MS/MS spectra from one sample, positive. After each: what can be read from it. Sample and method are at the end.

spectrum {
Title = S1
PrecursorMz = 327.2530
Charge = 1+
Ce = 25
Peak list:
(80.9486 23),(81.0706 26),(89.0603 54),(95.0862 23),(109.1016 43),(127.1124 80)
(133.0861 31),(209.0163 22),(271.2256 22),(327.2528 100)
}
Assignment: Ion formula C19H35O4+; adduct and structure open. Eluted at 19.9 min.
Annotated peaks: 81.0706 = C6H9+; 95.0862 = C7H11+; 109.1016 = C8H13+; 127.1124 = C8H15O+; 327.2528 = C19H35O4+ precursor

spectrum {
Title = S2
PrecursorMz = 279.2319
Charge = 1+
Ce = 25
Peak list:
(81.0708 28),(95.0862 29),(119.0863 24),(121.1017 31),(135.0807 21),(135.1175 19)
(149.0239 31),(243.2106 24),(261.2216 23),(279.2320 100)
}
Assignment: Ion formula C18H31O2+; adduct and structure open. Eluted at 19.9 min.
Annotated peaks: 81.0708 = C6H9+; 95.0862 = C7H11+; 119.0863 = C9H11+; 121.1017 = C9H13+; 135.0807 = C9H11O+; 135.1175 = C10H15+; 261.2216 = C18H29O+ (H2O lost); 279.2320 = C18H31O2+ precursor

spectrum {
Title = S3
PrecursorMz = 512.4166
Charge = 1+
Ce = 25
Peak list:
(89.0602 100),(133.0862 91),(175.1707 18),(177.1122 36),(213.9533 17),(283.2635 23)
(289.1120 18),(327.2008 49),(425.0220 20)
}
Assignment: Likely formula C26H54O8 ([M+NH4]+, ion C26H58NO8+). Eluted at 19.9 min.
Ranked candidates for C26H54O8 [M+NH4]+: Dodecylheptaglycol, CCCCCCCCCCCCOCCOCCOCCOCCOCCOCCOCCO, p=30%; CCCCCCCCCCC(C)OCCOCCOCCOCCOCCOCCOCCO (in silico), p=5%; something else, p=65%
Annotated peaks: 89.0602 = C4H9O2+; 133.0862 = C6H13O3+; 175.1707 = C10H23O2+; 177.1122 = C8H17O4+

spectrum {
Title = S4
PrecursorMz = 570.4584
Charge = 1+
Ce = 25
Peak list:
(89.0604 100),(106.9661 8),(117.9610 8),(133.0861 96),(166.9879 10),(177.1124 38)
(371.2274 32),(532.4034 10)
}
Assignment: Likely formula C29H60O9 ([M+NH4]+, ion C29H64NO9+). Eluted at 19.9 min.
Ranked candidates for C29H60O9 [M+NH4]+: CCCCCCCCCCCC(C)OCCOCCOCCOCCOCCOCCOCCOCCO, p=26%; CCCCCCCCCCCCCOCCOCCOCCOCCOCCOCCOCCOCCO, p=14%; CCCCCCCCCCC(CC)OCCOCCOCCOCCOCCOCCOCCOCCO (in silico), p=4%; CCCCCCC(CCCCCC)OCCOCCOCCOCCOCCOCCOCCOCCO (in silico), p=3%; something else, p=53%
Annotated peaks: 89.0604 = C4H9O2+; 133.0861 = C6H13O3+; 177.1124 = C8H17O4+

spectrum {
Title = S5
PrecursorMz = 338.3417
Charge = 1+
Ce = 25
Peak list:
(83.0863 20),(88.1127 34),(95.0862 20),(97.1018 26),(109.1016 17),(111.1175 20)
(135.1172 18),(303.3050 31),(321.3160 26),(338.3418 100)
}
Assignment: Ion formula C22H44NO+; adduct and structure open. Eluted at 20.0 min.
Annotated peaks: 83.0863 = C6H11+; 88.1127 = C5H14N+; 95.0862 = C7H11+; 97.1018 = C7H13+; 109.1016 = C8H13+; 111.1175 = C8H15+; 135.1172 = C10H15+; 321.3160 = C22H41O+ (NH3 lost); 338.3418 = C22H44NO+ precursor

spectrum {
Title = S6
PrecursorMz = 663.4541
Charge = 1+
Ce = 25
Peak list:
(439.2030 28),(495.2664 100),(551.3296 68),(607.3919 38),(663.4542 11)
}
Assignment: [M+H]+, C42H63O4P, CC(C)(C)c1ccc(OP(=O)(Oc2ccc(C(C)(C)C)cc2C(C)(C)C)Oc2ccc(C(C)(C)C)cc2C(C)(C)C)c(C(C)(C)C)c1, Tris(2,4-di-tert-butylphenyl)phosphate [level 2]. Eluted at 20.0 min.
Annotated peaks: 551.3296 = C34H48O4P+; 607.3919 = C38H56O4P+ (C4H8 lost); 663.4542 = C42H64O4P+ precursor

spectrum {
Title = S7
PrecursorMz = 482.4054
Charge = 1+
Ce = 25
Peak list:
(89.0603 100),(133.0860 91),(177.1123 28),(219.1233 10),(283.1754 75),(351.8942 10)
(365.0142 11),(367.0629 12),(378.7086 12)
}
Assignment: Likely formula C25H52O7 ([M+NH4]+, ion C25H56NO7+). Likely class: Organooxygen compounds. Eluted at 20.0 min.
Ranked candidates for C25H52O7 [M+NH4]+: CCCCCCCCCCCCCOCCOCCOCCOCCOCCOCCO, p=28%; CCCCCCCCCCCC(C)OCCOCCOCCOCCOCCOCCO (in silico), p=6%; something else, p=66%
Annotated peaks: 219.1233 = C10H19O5+

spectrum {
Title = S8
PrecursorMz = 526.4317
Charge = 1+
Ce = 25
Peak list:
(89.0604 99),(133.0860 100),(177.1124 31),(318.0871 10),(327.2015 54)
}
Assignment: Likely formula C27H56O8 ([M+NH4]+, ion C27H60NO8+). Eluted at 20.0 min.
Ranked candidates for C27H56O8 [M+NH4]+: CCCCCCCCCCCCCOCCOCCOCCOCCOCCOCCOCCO, p=19%; CCCCCCCCCCCC(C)OCCOCCOCCOCCOCCOCCOCCO (in silico), p=10%; something else, p=71%

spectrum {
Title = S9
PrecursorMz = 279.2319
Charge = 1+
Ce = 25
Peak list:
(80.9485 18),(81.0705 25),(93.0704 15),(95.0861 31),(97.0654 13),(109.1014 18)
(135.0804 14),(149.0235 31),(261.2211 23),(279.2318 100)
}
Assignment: Ion formula C18H31O2+; adduct and structure open. Eluted at 20.0 min.
Annotated peaks: 81.0705 = C6H9+; 93.0704 = C7H9+; 95.0861 = C7H11+; 97.0654 = C6H9O+; 109.1014 = C8H13+; 135.0804 = C9H11O+; 279.2318 = C18H31O2+ precursor

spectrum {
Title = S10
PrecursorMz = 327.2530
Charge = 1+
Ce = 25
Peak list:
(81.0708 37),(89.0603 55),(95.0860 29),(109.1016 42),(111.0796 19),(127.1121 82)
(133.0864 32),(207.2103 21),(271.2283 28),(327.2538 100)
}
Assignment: Ion formula C19H35O4+; adduct and structure open. Eluted at 20.1 min.
Annotated peaks: 81.0708 = C6H9+; 95.0860 = C7H11+; 109.1016 = C8H13+; 127.1121 = C8H15O+; 271.2283 = C16H31O3+ (C3H4O lost); 327.2538 = C19H35O4+ precursor

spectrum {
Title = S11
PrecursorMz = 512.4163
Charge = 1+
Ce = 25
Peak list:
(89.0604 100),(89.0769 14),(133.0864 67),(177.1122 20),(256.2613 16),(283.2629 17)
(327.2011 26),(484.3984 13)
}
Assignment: Likely formula C26H54O8 ([M+NH4]+, ion C26H58NO8+). Eluted at 20.1 min.
Ranked candidates for C26H54O8 [M+NH4]+: Dodecylheptaglycol, CCCCCCCCCCCCOCCOCCOCCOCCOCCOCCOCCO, p=30%; CCCCCCCCCCC(C)OCCOCCOCCOCCOCCOCCOCCO (in silico), p=5%; something else, p=65%
Annotated peaks: 89.0604 = C4H9O2+; 133.0864 = C6H13O3+; 177.1122 = C8H17O4+

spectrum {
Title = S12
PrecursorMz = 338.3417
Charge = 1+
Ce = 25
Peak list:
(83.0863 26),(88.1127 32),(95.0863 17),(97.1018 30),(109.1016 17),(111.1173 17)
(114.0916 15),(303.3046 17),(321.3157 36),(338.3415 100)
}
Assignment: Ion formula C22H44NO+; adduct and structure open. Eluted at 20.1 min.
Annotated peaks: 83.0863 = C6H11+; 88.1127 = C5H14N+; 95.0863 = C7H11+; 97.1018 = C7H13+; 109.1016 = C8H13+; 111.1173 = C8H15+; 114.0916 = C6H12NO+; 321.3157 = C22H41O+ (NH3 lost); 338.3415 = C22H44NO+ precursor

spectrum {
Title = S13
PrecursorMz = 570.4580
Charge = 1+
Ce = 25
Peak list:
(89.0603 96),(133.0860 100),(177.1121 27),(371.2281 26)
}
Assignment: Likely formula C29H60O9 ([M+NH4]+, ion C29H64NO9+). Eluted at 20.1 min.
Ranked candidates for C29H60O9 [M+NH4]+: CCCCCCCCCCCC(C)OCCOCCOCCOCCOCCOCCOCCOCCO, p=26%; CCCCCCCCCCCCCOCCOCCOCCOCCOCCOCCOCCOCCO, p=14%; CCCCCCCCCCC(CC)OCCOCCOCCOCCOCCOCCOCCOCCO (in silico), p=4%; CCCCCCC(CCCCCC)OCCOCCOCCOCCOCCOCCOCCOCCO (in silico), p=3%; something else, p=53%
Annotated peaks: 89.0603 = C4H9O2+; 133.0860 = C6H13O3+; 177.1121 = C8H17O4+; 371.2281 = C16H35O9+

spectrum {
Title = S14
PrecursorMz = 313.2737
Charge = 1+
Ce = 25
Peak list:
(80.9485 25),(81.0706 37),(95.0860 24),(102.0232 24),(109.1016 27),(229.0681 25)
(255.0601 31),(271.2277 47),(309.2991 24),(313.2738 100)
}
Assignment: Ion formula C19H37O3+; adduct and structure open. Eluted at 20.1 min.
Annotated peaks: 81.0706 = C6H9+; 95.0860 = C7H11+; 109.1016 = C8H13+; 271.2277 = C16H31O3+ (C3H6 lost); 313.2738 = C19H37O3+ precursor

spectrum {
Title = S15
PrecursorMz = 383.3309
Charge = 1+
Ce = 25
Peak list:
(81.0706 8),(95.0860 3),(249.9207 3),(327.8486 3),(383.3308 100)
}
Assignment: Ion formula C27H43O+; adduct and structure open. Eluted at 20.1 min.
Ranked candidates: 3,5-cholestadien-7-one, CC(C)CCCC(C)C1CCC2C3C(=O)C=C4C=CCCC4(C)C3CCC12C as [M+H]+, p=35%; CC(C)CCCC(C)C1CCC2C3C(C=O)=C4C=CCCC4(C)C3CCC12C as [M+H]+, p=15%; CC(C)CCCC(C)C1CCC2C3CC=C4C(=O)C=CCC4(C)C3CCC12C as [M+H]+, p=7%; CC(C)CCCC(C)C1CCC2C3C(O)C4OC45CC(O)CCC5(C)C3CCC12C as [M+H-2H2O]+, p=4%; something else, p=39%
Annotated peaks: 81.0706 = C6H9+; 95.0860 = C7H11+; 383.3308 = C27H43O+ precursor

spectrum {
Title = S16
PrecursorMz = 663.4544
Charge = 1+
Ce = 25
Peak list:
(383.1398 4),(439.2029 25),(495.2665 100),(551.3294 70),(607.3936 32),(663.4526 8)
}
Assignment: [M+H]+ of Tris(2,4-di-tert-butylphenyl)phosphate (C42H63O4P); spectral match. CC(C)(C)c1ccc(OP(=O)(Oc2ccc(C(C)(C)C)cc2C(C)(C)C)Oc2ccc(C(C)(C)C)cc2C(C)(C)C)c(C(C)(C)C)c1. Eluted at 20.1 min.
Annotated peaks: 495.2665 = C30H40O4P+; 551.3294 = C34H48O4P+; 607.3936 = C38H56O4P+ (C4H8 lost); 663.4526 = C42H64O4P+ precursor

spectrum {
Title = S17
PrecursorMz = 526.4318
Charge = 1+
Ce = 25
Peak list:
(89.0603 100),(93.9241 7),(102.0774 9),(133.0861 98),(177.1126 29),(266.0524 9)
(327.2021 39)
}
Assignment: Likely formula C27H56O8 ([M+NH4]+, ion C27H60NO8+). Eluted at 20.2 min.
Ranked candidates for C27H56O8 [M+NH4]+: CCCCCCCCCCCCCOCCOCCOCCOCCOCCOCCOCCO, p=19%; CCCCCCCCCCCC(C)OCCOCCOCCOCCOCCOCCOCCO (in silico), p=10%; something else, p=71%
Annotated peaks: 327.2021 = C14H31O8+

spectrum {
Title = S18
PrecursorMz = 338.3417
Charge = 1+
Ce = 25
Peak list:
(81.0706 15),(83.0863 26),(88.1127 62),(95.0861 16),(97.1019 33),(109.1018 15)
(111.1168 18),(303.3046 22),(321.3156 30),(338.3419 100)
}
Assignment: Ion formula C22H44NO+; adduct and structure open. Eluted at 20.2 min.
Annotated peaks: 81.0706 = C6H9+; 83.0863 = C6H11+; 88.1127 = C5H14N+; 95.0861 = C7H11+; 97.1019 = C7H13+; 109.1018 = C8H13+; 111.1168 = C8H15+; 321.3156 = C22H41O+ (NH3 lost); 338.3419 = C22H44NO+ precursor

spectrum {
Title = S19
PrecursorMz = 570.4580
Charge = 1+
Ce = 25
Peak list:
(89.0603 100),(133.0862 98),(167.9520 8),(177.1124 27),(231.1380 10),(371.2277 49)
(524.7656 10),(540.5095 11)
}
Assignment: Likely formula C29H60O9 ([M+NH4]+, ion C29H64NO9+). Eluted at 20.2 min.
Ranked candidates for C29H60O9 [M+NH4]+: CCCCCCCCCCCC(C)OCCOCCOCCOCCOCCOCCOCCOCCO, p=26%; CCCCCCCCCCCCCOCCOCCOCCOCCOCCOCCOCCOCCO, p=14%; CCCCCCCCCCC(CC)OCCOCCOCCOCCOCCOCCOCCOCCO (in silico), p=4%; CCCCCCC(CCCCCC)OCCOCCOCCOCCOCCOCCOCCOCCO (in silico), p=3%; something else, p=53%
Annotated peaks: 89.0603 = C4H9O2+; 133.0862 = C6H13O3+; 177.1124 = C8H17O4+

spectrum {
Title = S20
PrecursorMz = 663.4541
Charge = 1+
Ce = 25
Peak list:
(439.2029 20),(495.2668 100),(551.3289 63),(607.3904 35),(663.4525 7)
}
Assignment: [M+H]+ of Tris(2,4-di-tert-butylphenyl)phosphate (C42H63O4P); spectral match. CC(C)(C)c1ccc(OP(=O)(Oc2ccc(C(C)(C)C)cc2C(C)(C)C)Oc2ccc(C(C)(C)C)cc2C(C)(C)C)c(C(C)(C)C)c1. Eluted at 20.3 min.
Annotated peaks: 495.2668 = C30H40O4P+; 663.4525 = C42H64O4P+ precursor

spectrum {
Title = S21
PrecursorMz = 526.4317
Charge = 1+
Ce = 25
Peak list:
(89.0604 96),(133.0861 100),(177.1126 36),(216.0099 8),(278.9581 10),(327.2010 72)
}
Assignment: Likely formula C27H56O8 ([M+NH4]+, ion C27H60NO8+). Likely class: Organooxygen compounds. Eluted at 20.3 min.
Ranked candidates for C27H56O8 [M+NH4]+: CCCCCCCCCCCCCOCCOCCOCCOCCOCCOCCOCCO, p=19%; CCCCCCCCCCCC(C)OCCOCCOCCOCCOCCOCCOCCO (in silico), p=10%; something else, p=71%

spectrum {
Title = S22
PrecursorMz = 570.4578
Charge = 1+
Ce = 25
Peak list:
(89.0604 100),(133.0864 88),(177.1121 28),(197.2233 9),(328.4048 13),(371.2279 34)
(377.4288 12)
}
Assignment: Likely formula C29H60O9 ([M+NH4]+, ion C29H64NO9+). Eluted at 20.3 min.
Ranked candidates for C29H60O9 [M+NH4]+: CCCCCCCCCCCC(C)OCCOCCOCCOCCOCCOCCOCCOCCO, p=26%; CCCCCCCCCCCCCOCCOCCOCCOCCOCCOCCOCCOCCO, p=14%; CCCCCCCCCCC(CC)OCCOCCOCCOCCOCCOCCOCCOCCO (in silico), p=4%; CCCCCCC(CCCCCC)OCCOCCOCCOCCOCCOCCOCCOCCO (in silico), p=3%; something else, p=53%
Annotated peaks: 89.0604 = C4H9O2+; 133.0864 = C6H13O3+; 177.1121 = C8H17O4+

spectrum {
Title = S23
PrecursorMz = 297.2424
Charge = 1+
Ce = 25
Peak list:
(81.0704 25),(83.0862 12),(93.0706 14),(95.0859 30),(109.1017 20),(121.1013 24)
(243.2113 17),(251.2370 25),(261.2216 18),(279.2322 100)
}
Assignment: Ion formula C18H33O3+; adduct and structure open. Eluted at 20.4 min.
Annotated peaks: 81.0704 = C6H9+; 83.0862 = C6H11+; 93.0706 = C7H9+; 95.0859 = C7H11+; 109.1017 = C8H13+; 121.1013 = C9H13+; 243.2113 = C18H27+ (3 H2O lost); 261.2216 = C18H29O+ (2 H2O lost); 279.2322 = C18H31O2+ (H2O lost)

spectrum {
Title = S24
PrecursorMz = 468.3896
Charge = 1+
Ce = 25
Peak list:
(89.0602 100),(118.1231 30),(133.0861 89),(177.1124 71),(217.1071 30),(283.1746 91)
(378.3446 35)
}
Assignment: Ion formula C24H54NO7+; adduct and structure open. Likely class: Organooxygen compounds. Eluted at 20.4 min.

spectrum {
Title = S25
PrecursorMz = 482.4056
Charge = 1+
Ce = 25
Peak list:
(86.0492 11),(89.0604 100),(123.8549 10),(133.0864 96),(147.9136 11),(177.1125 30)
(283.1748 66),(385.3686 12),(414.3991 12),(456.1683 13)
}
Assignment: Likely formula C25H52O7 ([M+NH4]+, ion C25H56NO7+). Likely class: Organooxygen compounds. Eluted at 20.4 min.
Ranked candidates for C25H52O7 [M+NH4]+: CCCCCCCCCCCCCOCCOCCOCCOCCOCCOCCO, p=28%; CCCCCCCCCCCC(C)OCCOCCOCCOCCOCCOCCO (in silico), p=6%; something else, p=66%
Annotated peaks: 385.3686 = C24H49O3+ (CH7NO4 lost)

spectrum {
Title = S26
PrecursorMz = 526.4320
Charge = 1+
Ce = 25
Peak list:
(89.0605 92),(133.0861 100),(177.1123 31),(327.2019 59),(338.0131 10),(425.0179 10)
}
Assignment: Likely formula C27H56O8 ([M+NH4]+, ion C27H60NO8+). Likely class: Organooxygen compounds. Eluted at 20.4 min.
Ranked candidates for C27H56O8 [M+NH4]+: CCCCCCCCCCCCCOCCOCCOCCOCCOCCOCCOCCO, p=19%; CCCCCCCCCCCC(C)OCCOCCOCCOCCOCCOCCOCCO (in silico), p=10%; something else, p=71%
Annotated peaks: 327.2019 = C14H31O8+

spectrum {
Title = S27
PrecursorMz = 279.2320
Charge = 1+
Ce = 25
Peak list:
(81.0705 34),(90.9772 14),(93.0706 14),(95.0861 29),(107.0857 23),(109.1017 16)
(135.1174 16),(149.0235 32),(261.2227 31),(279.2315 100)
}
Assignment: Ion formula C18H31O2+; adduct and structure open. Eluted at 20.4 min.
Annotated peaks: 81.0705 = C6H9+; 93.0706 = C7H9+; 95.0861 = C7H11+; 107.0857 = C8H11+; 109.1017 = C8H13+; 135.1174 = C10H15+; 261.2227 = C18H29O+ (H2O lost); 279.2315 = C18H31O2+ precursor

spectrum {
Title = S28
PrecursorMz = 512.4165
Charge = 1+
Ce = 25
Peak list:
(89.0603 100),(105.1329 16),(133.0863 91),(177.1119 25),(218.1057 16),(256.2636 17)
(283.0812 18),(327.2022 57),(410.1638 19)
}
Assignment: Likely formula C26H54O8 ([M+NH4]+, ion C26H58NO8+). Eluted at 20.5 min.
Ranked candidates for C26H54O8 [M+NH4]+: Dodecylheptaglycol, CCCCCCCCCCCCOCCOCCOCCOCCOCCOCCOCCO, p=30%; CCCCCCCCCCC(C)OCCOCCOCCOCCOCCOCCOCCO (in silico), p=5%; something else, p=65%
Annotated peaks: 89.0603 = C4H9O2+; 133.0863 = C6H13O3+; 327.2022 = C14H31O8+

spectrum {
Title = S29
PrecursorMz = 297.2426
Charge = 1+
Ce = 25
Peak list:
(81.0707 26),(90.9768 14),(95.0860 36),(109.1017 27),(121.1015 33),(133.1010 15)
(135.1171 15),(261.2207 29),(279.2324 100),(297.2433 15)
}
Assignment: Ion formula C18H33O3+; adduct and structure open. Eluted at 20.5 min.
Annotated peaks: 81.0707 = C6H9+; 95.0860 = C7H11+; 109.1017 = C8H13+; 121.1015 = C9H13+; 133.1010 = C10H13+; 135.1171 = C10H15+; 279.2324 = C18H31O2+ (H2O lost); 297.2433 = C18H33O3+ precursor

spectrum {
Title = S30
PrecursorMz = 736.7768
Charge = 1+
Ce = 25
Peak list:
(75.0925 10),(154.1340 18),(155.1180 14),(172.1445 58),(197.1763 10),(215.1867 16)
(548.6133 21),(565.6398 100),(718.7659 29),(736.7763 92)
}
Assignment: No confident match or formula. Eluted at 20.6 min.

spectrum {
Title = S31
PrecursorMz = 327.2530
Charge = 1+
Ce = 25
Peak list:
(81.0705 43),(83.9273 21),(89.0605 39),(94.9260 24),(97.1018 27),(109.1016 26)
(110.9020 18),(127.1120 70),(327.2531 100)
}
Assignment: Ion formula C19H35O4+; adduct and structure open. Eluted at 20.7 min.
Annotated peaks: 81.0705 = C6H9+; 97.1018 = C7H13+; 109.1016 = C8H13+; 127.1120 = C8H15O+; 327.2531 = C19H35O4+ precursor

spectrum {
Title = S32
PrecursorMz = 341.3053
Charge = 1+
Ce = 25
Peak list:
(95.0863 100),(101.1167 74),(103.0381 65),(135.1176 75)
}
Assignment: Ion formula C21H41O3+; adduct and structure open. Eluted at 20.7 min.
Ranked candidates for C21H40O3 [M+H]+: Glycidyl stearate, CCCCCCCCCCCCCCCCCC(=O)OCC1CO1, p=12%; something else, p=88%
Annotated peaks: 95.0863 = C7H11+; 135.1176 = C10H15+

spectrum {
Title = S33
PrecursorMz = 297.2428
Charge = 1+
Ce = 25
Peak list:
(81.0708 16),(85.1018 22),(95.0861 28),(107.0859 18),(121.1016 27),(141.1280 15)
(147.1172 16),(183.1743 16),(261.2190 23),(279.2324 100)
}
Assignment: Ion formula C18H33O3+; adduct and structure open. Eluted at 20.8 min.
Annotated peaks: 81.0708 = C6H9+; 85.1018 = C6H13+; 95.0861 = C7H11+; 107.0859 = C8H11+; 121.1016 = C9H13+; 141.1280 = C9H17O+; 147.1172 = C11H15+; 183.1743 = C12H23O+; 279.2324 = C18H31O2+ (H2O lost)

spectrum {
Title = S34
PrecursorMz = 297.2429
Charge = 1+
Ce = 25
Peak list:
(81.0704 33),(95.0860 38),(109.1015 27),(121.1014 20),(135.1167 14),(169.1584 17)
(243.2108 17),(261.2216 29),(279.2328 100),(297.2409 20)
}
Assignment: Ion formula C18H33O3+; adduct and structure open. Eluted at 20.9 min.
Annotated peaks: 81.0704 = C6H9+; 95.0860 = C7H11+; 109.1015 = C8H13+; 121.1014 = C9H13+; 135.1167 = C10H15+; 261.2216 = C18H29O+ (2 H2O lost); 279.2328 = C18H31O2+ (H2O lost); 297.2409 = C18H33O3+ precursor

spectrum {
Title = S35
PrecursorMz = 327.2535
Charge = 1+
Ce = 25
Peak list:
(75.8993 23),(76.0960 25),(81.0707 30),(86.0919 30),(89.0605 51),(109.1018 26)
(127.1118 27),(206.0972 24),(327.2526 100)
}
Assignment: Ion formula C19H35O4+; adduct and structure open. Eluted at 21.2 min.
Annotated peaks: 81.0707 = C6H9+; 109.1018 = C8H13+; 127.1118 = C8H15O+; 327.2526 = C19H35O4+ precursor

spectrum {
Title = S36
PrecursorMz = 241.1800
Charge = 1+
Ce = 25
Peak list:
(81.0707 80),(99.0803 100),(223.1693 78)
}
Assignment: Ion formula C14H25O3+; adduct and structure open. Eluted at 21.2 min.
Ranked candidates for C14H24O3 [M+H]+: CC(C)C(=O)CCC1(C)OC2(C)CCC1C2O, p=6%; 2-(2-pentyl-1,3-dioxolan-2-yl)cyclohexan-1-one, CCCCCC1(C2CCCCC2=O)OCCO1, p=5%; (4-methylcyclohexyl) 1-hydroxycyclohexane-1-carboxylate, CC1CCC(OC(=O)C2(O)CCCCC2)CC1, p=4%; CCCCCC1CC(O)=C(CCCC)C(=O)O1 (in silico), p=3%; something else, p=82%
Annotated peaks: 81.0707 = C6H9+; 99.0803 = C6H11O+; 223.1693 = C14H23O2+ (H2O lost)

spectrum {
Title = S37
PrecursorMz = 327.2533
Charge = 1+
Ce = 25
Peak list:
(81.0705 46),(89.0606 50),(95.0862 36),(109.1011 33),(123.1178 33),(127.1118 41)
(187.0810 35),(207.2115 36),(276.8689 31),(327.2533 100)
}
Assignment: Tentative composition C19H35O4+. Eluted at 21.5 min.
Annotated peaks: 81.0705 = C6H9+; 95.0862 = C7H11+; 109.1011 = C8H13+; 123.1178 = C9H15+; 127.1118 = C8H15O+; 207.2115 = C15H27+; 327.2533 = C19H35O4+ precursor

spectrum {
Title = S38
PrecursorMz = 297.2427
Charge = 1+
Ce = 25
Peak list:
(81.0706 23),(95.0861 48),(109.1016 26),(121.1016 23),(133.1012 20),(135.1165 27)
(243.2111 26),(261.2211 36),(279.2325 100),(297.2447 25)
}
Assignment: Ion formula C18H33O3+; adduct and structure open. Eluted at 21.6 min.
Annotated peaks: 81.0706 = C6H9+; 95.0861 = C7H11+; 109.1016 = C8H13+; 121.1016 = C9H13+; 133.1012 = C10H13+; 135.1165 = C10H15+; 243.2111 = C18H27+ (3 H2O lost); 279.2325 = C18H31O2+ (H2O lost); 297.2447 = C18H33O3+ precursor

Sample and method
Organism: Homo sapiens
Mass spectrometer: Thermo Q Exactive Orbitrap
This injection: blank or medium control
Material: renal cancer cells
Method: positive ion mode
Medium: DMEM with 10% fetal bovine serum
Genotype: control shRNA (shNC)
Strain: RCC4
Extract: methanol-chloroform lipid extraction
Study: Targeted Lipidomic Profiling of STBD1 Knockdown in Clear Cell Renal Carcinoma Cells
